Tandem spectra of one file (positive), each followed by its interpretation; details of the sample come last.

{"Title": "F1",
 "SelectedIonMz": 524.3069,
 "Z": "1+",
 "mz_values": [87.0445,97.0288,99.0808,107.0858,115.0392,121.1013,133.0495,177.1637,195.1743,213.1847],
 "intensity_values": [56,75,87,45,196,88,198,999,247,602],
 "ann": ["C4H7O2+","C5H5O2+","C6H11O+","C8H11+","C5H7O3+","C9H13+","C5H9O4+","C13H21+","C13H23O+","C13H25O2+"]}
Call: Likely formula C24H42O11 ([M+NH4]+, ion C24H46NO11+). Confidence 0.97. RT = 265 s

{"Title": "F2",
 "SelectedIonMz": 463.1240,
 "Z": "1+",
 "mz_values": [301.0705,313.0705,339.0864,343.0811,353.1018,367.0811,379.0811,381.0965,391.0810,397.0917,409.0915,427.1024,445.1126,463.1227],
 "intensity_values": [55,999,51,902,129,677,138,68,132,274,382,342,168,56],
 "ann": ["C16H13O6+","C17H13O6+","C19H15O6+","C18H15O7+","C20H17O6+","C20H15O7+ (loss of C2H8O4)","C21H15O7+ (loss of CH8O4)","C21H17O7+ (loss of CH6O4)","C22H15O7+ (loss of H8O4)","C21H17O8+ (loss of CH6O3)","C22H17O8+ (loss of 3 H2O)","C22H19O9+ (loss of 2 H2O)","C22H21O10+ (loss of H2O)","precursor"]}
Call: Composition C22H23O11+; not identified further. Likely class: Flavonoids. Confidence 1.00. RT = 270 s

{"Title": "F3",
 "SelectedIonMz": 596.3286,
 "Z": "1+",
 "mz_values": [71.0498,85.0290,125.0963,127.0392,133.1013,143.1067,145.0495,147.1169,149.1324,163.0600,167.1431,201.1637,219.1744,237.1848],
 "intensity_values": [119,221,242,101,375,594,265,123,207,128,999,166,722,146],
 "ann": ["C4H7O+","C4H5O2+","C8H13O+","","C10H13+","C8H15O2+","C6H9O4+","C11H15+","C11H17+","C6H11O5+","C11H19O+","C15H21+","C15H23O+","C15H25O2+"]}
Call: Likely formula C27H46O13 ([M+NH4]+, ion C27H50NO13+). Confidence 0.99. RT = 280 s

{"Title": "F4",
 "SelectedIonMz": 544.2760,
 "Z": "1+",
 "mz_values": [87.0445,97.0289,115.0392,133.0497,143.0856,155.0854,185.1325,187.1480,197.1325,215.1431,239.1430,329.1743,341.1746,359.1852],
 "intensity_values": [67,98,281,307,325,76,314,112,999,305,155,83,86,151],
 "ann": ["C4H7O2+","C5H5O2+","C5H7O3+","C5H9O4+","C11H11+","C12H11+","C14H17+","C14H19+","C15H17+","C15H19O+","C17H19O+","","",""]}
Call: Likely formula C26H38O11 ([M+NH4]+, ion C26H42NO11+). Likely class: Prenol lipids. Confidence 0.96. RT = 284 s

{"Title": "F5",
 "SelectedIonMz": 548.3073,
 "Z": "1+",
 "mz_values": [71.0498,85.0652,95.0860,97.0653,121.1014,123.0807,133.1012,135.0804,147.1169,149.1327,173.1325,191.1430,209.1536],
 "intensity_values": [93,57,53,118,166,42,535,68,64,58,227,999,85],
 "ann": ["C4H7O+","C5H9O+","C7H11+","C6H9O+","C9H13+","C8H11O+","C10H13+","C9H11O+","C11H15+","C11H17+","C13H17+","C13H19O+","C13H21O2+"]}
Call: Likely formula C26H42O11 ([M+NH4]+, ion C26H46NO11+). Confidence 0.96. RT = 286 s

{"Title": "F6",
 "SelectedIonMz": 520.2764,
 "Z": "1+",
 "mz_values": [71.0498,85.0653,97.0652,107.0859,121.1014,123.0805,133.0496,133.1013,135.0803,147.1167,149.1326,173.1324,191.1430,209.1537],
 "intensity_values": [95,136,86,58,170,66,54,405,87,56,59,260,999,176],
 "ann": ["C4H7O+","C5H9O+","C6H9O+","C8H11+","C9H13+","C8H11O+","C5H9O4+","C10H13+","C9H11O+","C11H15+","C11H17+","C13H17+","C13H19O+","C13H21O2+"]}
Call: Likely formula C24H38O11 ([M+NH4]+, ion C24H42NO11+). Confidence 0.97. RT = 286 s.
Structure candidates for C24H38O11 [M+NH4]+, most likely first: 0.23 CC(=O)C=CC1=C(C)CC(OC2OC(COC3OCC(O)(CO)C3O)C(O)C(O)C2O)CC1(C)C; 0.04 CC1=CC(=O)CC(C)(C)C1C=CC(C)OC1OC(CO)C(O)C(O)C1OC1OCC(O)(CO)C1O; 0.73 something else

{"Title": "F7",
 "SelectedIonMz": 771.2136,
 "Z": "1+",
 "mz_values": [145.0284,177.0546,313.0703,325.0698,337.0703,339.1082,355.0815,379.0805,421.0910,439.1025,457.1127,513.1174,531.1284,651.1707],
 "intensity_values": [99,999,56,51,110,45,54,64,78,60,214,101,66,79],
 "ann": ["C9H5O2+","C10H9O3+","C17H13O6+","C18H13O6+","C19H13O6+","C16H19O8+","C19H15O7+","C21H15O7+","C23H17O8+","C23H19O9+","C23H21O10+","C29H21O9+","C29H23O10+","C33H31O14+"]}
Call: Composition C37H39O18+; not identified further. Likely class: Flavonoids. Confidence 1.00. RT = 288 s

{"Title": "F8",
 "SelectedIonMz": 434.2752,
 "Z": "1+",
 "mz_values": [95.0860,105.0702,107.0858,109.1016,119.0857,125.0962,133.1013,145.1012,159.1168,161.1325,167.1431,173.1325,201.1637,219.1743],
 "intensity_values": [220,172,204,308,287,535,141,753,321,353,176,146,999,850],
 "ann": ["C7H11+","C8H9+","C8H11+","C8H13+","C9H11+","C8H13O+","C10H13+","C11H13+","C12H15+","C12H17+","C11H19O+","C13H17+","C15H21+","C15H23O+"]}
Call: Likely formula C21H36O8 ([M+NH4]+, ion C21H40NO8+). Likely class: Prenol lipids. Confidence 0.97. RT = 288 s

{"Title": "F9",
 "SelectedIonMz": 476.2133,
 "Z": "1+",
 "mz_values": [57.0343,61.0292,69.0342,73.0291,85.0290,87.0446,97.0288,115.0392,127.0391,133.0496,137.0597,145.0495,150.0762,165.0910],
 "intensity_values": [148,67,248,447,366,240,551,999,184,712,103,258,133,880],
 "ann": ["C3H5O+","C2H5O2+","C4H5O+","C3H5O2+","C4H5O2+","C4H7O2+","C5H5O2+","C5H7O3+","","C5H9O4+","","C6H9O4+","C5H12NO4+","C10H13O2+"]}
Call: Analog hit: a known compound | CC(C)=CCc1cc(OC2OC(COC3OCC(O)(CO)C3O)C(O)C(O)C2O)ccc1O | [M+NH4]+ | delta -14.0157 | -CH2. Formula C21H30O11, [M+NH4]+. Reads as one CH2 fewer (demethylated form or lower homolog). The link is tentative. RT = 290 s

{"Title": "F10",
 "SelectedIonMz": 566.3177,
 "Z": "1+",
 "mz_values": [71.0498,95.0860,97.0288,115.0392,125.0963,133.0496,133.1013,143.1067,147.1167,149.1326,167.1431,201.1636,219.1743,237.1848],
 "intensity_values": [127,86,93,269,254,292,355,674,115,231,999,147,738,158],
 "ann": ["C4H7O+","C7H11+","C5H5O2+","C5H7O3+","C8H13O+","C5H9O4+","C10H13+","C8H15O2+","C11H15+","C11H17+","C11H19O+","C15H21+","C15H23O+","C15H25O2+"]}
Call: Likely formula C26H44O12 ([M+NH4]+, ion C26H48NO12+). Confidence 0.99. RT = 292 s

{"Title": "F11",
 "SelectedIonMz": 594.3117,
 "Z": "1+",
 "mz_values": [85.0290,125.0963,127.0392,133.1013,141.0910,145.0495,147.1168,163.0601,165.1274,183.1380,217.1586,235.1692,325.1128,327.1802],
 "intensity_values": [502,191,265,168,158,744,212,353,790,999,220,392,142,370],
 "ann": ["C4H5O2+","C8H13O+","","C10H13+","C8H13O2+","C6H9O4+","C11H15+","C6H11O5+","C11H17O+","C11H19O2+","C15H21O+","C15H23O2+","C12H21O10+","C17H27O6+"]}
Call: Likely formula C27H44O13 ([M+NH4]+, ion C27H48NO13+). Confidence 0.98. RT = 297 s

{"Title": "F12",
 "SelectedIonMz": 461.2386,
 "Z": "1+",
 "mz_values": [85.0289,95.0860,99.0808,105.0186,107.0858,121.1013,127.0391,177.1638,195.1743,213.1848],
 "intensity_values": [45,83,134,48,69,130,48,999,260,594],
 "ann": ["C4H5O2+","C7H11+","C6H11O+","C3H5O4+","C8H11+","C9H13+","","C13H21+","C13H23O+","C13H25O2+"]}
Call: Composition C22H37O10+; not identified further. Confidence 1.00. RT = 298 s

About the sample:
Organism: Dischidia major
Instrument: Orbitrap Fusion
Study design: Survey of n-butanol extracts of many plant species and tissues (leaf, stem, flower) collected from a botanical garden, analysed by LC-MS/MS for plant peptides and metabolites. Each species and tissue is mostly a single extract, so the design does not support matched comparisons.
Material: leaf
Setting: botanical garden, adult live plants
Data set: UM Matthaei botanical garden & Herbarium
